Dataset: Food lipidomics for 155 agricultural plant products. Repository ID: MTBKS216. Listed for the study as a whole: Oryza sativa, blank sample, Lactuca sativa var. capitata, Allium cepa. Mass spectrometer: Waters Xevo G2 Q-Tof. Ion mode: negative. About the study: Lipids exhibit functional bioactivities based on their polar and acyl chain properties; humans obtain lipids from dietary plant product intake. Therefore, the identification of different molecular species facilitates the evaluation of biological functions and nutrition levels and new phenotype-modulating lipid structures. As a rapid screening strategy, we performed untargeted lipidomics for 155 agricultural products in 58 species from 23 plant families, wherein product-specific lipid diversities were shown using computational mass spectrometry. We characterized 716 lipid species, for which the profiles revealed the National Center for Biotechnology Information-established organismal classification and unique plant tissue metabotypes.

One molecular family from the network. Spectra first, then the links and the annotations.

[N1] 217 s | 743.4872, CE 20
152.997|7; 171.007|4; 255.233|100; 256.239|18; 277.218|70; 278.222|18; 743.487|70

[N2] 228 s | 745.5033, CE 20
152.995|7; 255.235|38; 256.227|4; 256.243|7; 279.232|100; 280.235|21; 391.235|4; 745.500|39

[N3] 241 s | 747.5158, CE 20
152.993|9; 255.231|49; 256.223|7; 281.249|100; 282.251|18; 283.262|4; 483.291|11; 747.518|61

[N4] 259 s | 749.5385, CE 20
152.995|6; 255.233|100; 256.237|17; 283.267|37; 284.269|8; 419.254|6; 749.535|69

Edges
N2 = N1 +H2 (2.016)
N3 = N2 +H2 (2.013)
N4 = N2 +H4 (4.035)

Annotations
N2: Lipid: PG 16:0_18:2 (C40H75O10P, [M-H]-).
N1: Head-group and chain ions give phosphatidylglycerol (or its isomer BMP): PG 16:0_18:3, C40H73O10P, [M-H]-.
N3: C40H77O10P, seen as [M-H]-: PG 34:1. Class: phosphatidylglycerol (or its isomer BMP).
N4: Level 3: PG 16:0_18:0 | C40H79O10P | [M-H]-.
